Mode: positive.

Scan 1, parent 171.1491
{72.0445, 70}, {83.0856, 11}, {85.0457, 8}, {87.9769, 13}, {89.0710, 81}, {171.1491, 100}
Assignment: C9H19N2O+; most likely C9H18N2O as [M+H]+. No structure assigned. (p = 0.93). RT 673 s.
Possible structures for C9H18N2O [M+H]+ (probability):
  0.35 3-Cyclohexyl-1,1-dimethylurea, CN(C)C(=O)NC1CCCCC1
  0.65 something else
Annotated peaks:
  171.1491 C9H19N2O+ precursor
  89.0710 C3H9N2O+ (C6H10 lost)
  83.0856 C6H11+ (C3H8N2O lost)
  72.0445 C3H6NO+ (C6H13N lost)

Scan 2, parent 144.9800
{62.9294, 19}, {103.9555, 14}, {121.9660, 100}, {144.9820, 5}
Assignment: Unassigned. RT 513 s.

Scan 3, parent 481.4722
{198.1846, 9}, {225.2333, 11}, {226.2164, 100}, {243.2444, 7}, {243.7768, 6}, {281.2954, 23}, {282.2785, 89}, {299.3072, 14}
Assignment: C30H61N2O2+; most likely C30H60N2O2 as [M+H]+. No structure assigned. (p = 0.96). RT 583 s.
Possible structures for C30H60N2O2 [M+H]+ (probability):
  0.18 CCCCCCCCCCCCCCCC(=O)NCCNC(=O)CCCCCCCCCCC (in silico)
  0.82 something else
Annotated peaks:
  282.2785 C18H36NO+
  281.2954 C18H37N2+
  226.2164 C14H28NO+
  225.2333 C14H29N2+
  198.1846 C12H24NO+

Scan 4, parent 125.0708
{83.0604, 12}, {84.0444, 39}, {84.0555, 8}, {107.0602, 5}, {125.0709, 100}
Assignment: Composition C6H9N2O+; not identified further. Class: Diazines. (p = 1.00). RT 706 s.
Annotated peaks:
  125.0709 C6H9N2O+ precursor
  107.0602 C6H7N2+ (H2O lost)
  84.0444 C4H6NO+ (C2H3N lost)
  83.0604 C4H7N2+ (C2H2O lost)

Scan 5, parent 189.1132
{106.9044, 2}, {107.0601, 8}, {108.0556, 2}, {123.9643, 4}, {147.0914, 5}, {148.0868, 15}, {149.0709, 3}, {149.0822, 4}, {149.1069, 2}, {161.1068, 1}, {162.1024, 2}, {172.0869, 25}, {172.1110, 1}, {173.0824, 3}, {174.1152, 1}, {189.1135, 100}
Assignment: Composition C10H13N4+; not identified further. (p = 1.00). RT 708 s.
Annotated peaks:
  189.1135 C10H13N4+ precursor
  173.0824 C9H9N4+ (CH4 lost)
  172.0869 C10H10N3+ (NH3 lost)
  162.1024 C9H12N3+ (HCN lost)
  149.1069 C9H13N2+ (CN2 lost)
  149.0822 C7H9N4+ (C3H4 lost)
  148.0868 C8H10N3+ (C2H3N lost)
  147.0914 C9H11N2+ (CH2N2 lost)
  108.0556 C5H6N3+ (C5H7N lost)
  107.0601 C6H7N2+ (C4H6N2 lost)

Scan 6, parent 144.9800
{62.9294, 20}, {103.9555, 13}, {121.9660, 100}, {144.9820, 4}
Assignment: No confident match or formula. RT 523 s.

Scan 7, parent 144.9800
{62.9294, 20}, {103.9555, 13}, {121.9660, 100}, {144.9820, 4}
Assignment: No confident match or formula. RT 681 s.

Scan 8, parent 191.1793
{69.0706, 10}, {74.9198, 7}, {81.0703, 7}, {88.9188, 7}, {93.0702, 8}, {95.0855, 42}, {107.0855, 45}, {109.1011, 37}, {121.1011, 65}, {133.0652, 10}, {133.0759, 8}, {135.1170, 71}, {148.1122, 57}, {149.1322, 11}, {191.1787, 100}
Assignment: Composition C14H23+; not identified further. (p = 1.00). RT 419 s.
Annotated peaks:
  191.1787 C14H23+ precursor
  149.1322 C11H17+ (C3H6 lost)
  135.1170 C10H15+ (C4H8 lost)
  121.1011 C9H13+ (C5H10 lost)
  109.1011 C8H13+ (C6H10 lost)
  107.0855 C8H11+ (C6H12 lost)
  95.0855 C7H11+ (C7H12 lost)
  93.0702 C7H9+ (C7H14 lost)
  81.0703 C6H9+
  69.0706 C5H9+

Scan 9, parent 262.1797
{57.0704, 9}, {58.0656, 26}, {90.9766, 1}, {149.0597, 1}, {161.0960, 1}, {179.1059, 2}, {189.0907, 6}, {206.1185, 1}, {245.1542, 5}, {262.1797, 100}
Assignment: Composition C16H24NO2+; not identified further. (p = 1.00). RT 709 s.
Annotated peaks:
  262.1797 C16H24NO2+ precursor
  245.1542 C16H21O2+ (NH3 lost)
  189.0907 C12H13O2+ (C4H11N lost)
  179.1059 C11H15O2+ (C5H9N lost)
  161.0960 C11H13O+
  149.0597 C9H9O2+
  58.0656 C3H8N+
  57.0704 C4H9+

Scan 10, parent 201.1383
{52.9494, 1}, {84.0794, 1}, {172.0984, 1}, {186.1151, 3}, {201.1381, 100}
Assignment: C13H17N2+; most likely C13H16N2 as [M+H]+. No structure assigned. (p = 0.91). RT 562 s.
Possible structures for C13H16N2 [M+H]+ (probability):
  0.06 6-ethyl-1-propan-2-yl-2,7-naphthyridine, CCc1cc2ccnc(C(C)C)c2cn1
  0.04 1-ethyl-6-propan-2-yl-2,7-naphthyridine, CCc1nccc2cc(C(C)C)ncc12
  0.90 something else
Annotated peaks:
  201.1381 C13H17N2+ precursor
  186.1151 C12H14N2+•
  172.0984 C11H12N2+•

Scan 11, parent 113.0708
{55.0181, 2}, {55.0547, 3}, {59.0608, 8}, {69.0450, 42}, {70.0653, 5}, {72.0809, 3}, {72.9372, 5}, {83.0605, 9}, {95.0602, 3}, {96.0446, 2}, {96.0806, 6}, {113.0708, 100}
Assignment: C5H9N2O+; most likely C5H8N2O as [M+H]+. No structure assigned. (p = 0.89). RT 705 s.
Possible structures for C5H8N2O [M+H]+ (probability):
  0.17 OCCn1ccnc1
  0.83 something else
Annotated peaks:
  113.0708 C5H9N2O+ precursor
  96.0446 C5H6NO+ (NH3 lost)
  95.0602 C5H7N2+ (H2O lost)
  83.0605 C4H7N2+ (CH2O lost)
  70.0653 C4H8N+ (HNCO lost)
  69.0450 C3H5N2+ (C2H4O lost)
  59.0608 C2H7N2+ (C3H2O lost)
  55.0547 C4H7+ (CH2N2O lost)
  55.0181 C3H3O+ (C2H6N2 lost)

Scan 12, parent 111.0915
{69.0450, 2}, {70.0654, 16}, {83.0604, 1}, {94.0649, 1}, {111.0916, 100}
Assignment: Composition C6H11N2+; not identified further. (p = 1.00). RT 707 s.
Annotated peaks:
  111.0916 C6H11N2+ precursor
  94.0649 C6H8N+ (NH3 lost)
  83.0604 C4H7N2+ (C2H4 lost)
  70.0654 C4H8N+ (C2H3N lost)
  69.0450 C3H5N2+ (C3H6 lost)

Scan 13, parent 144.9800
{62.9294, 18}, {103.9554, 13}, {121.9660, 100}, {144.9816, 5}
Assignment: Unknown. RT 597 s.

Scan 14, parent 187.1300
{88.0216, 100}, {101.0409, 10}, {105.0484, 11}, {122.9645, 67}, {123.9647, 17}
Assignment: No annotation. RT 469 s.

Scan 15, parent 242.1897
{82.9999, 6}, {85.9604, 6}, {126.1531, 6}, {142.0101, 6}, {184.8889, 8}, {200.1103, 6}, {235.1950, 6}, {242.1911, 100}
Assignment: Not annotated. RT 558 s.

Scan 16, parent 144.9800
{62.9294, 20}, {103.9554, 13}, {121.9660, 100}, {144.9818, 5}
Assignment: Unknown. RT 565 s.

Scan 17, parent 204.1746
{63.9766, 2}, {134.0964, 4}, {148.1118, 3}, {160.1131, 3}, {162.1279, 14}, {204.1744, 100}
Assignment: Composition C14H22N+; not identified further. (p = 1.00). RT 702 s.
Annotated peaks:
  204.1744 C14H22N+ precursor
  162.1279 C11H16N+ (C3H6 lost)
  148.1118 C10H14N+ (C4H8 lost)
  134.0964 C9H12N+ (C5H10 lost)

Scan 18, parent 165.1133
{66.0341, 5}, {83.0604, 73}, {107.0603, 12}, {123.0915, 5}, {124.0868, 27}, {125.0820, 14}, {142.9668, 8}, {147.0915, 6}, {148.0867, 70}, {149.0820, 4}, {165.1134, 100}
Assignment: Composition C8H13N4+; not identified further. (p = 1.00). RT 708 s.
Annotated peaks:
  165.1134 C8H13N4+ precursor
  149.0820 C7H9N4+ (CH4 lost)
  148.0867 C8H10N3+ (NH3 lost)
  125.0820 C5H9N4+ (C3H4 lost)
  124.0868 C6H10N3+ (C2H3N lost)
  123.0915 C7H11N2+ (CH2N2 lost)
  107.0603 C6H7N2+ (C2H6N2 lost)
  83.0604 C4H7N2+ (C4H6N2 lost)
  66.0341 C4H4N+ (C4H9N3 lost)

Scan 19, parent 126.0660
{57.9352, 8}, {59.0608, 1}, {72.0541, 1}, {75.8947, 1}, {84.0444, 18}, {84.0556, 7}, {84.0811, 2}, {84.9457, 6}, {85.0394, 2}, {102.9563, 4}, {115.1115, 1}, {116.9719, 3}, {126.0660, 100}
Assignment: C5H8N3O+; most likely C5H7N3O as [M+H]+. No structure assigned. (p = 0.98). RT 565 s.
Possible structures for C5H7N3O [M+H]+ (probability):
  0.48 2-amino-4-hydroxy-6-methylpyrimidine, Cc1cc(O)nc(N)n1
  0.52 something else
Annotated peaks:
  126.0660 C5H8N3O+ precursor
  85.0394 C3H5N2O+ (C2H3N lost)
  84.0556 C3H6N3+ (C2H2O lost)
  84.0444 C4H6NO+ (CH2N2 lost)
  59.0608 C2H7N2+ (C3HNO lost)

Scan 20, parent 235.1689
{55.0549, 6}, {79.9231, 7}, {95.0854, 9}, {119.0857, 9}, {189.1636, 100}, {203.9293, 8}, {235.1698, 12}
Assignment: Composition C15H23O2+; not identified further. (p = 1.00). RT 460 s.
Annotated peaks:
  235.1698 C15H23O2+ precursor
  189.1636 C14H21+ (CH2O2 lost)
  119.0857 C9H11+
  95.0854 C7H11+
  55.0549 C4H7+

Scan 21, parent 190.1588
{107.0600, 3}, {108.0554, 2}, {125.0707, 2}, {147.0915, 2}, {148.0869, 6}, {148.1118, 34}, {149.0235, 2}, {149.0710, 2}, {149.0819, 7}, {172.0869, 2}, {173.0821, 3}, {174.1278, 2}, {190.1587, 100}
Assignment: Composition C13H20N+; not identified further. (p = 1.00). RT 704 s.
Possible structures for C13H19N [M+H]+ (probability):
  0.04 3,3-dimethyl-6-propan-2-yl-1,2-dihydroindole, CC(C)c1ccc2c(c1)NCC2(C)C
  0.04 2-methyl-8-propan-2-yl-1,2,3,4-tetrahydroquinoline, CC1CCc2cccc(C(C)C)c2N1
  0.04 3,3-dimethyl-7-propan-2-yl-1,2-dihydroindole, CC(C)c1cccc2c1NCC2(C)C
  0.88 something else
Annotated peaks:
  190.1587 C13H20N+ precursor
  174.1278 C12H16N+ (CH4 lost)
  148.1118 C10H14N+ (C3H6 lost)

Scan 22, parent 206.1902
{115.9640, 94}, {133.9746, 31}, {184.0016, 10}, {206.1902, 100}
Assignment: Unknown. RT 577 s.

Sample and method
Organism: Rattus norvegicus
MS platform: Q Exactive
Preparation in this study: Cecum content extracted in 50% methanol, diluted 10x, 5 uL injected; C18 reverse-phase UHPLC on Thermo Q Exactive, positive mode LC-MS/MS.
Sample metadata: material: cecum; setting: site MI; method: C18 reverse phase, positive mode, Q Exactive; extract: 50% MeOH
Title: CMI - SEED - Cecum Metabolomics
Accession: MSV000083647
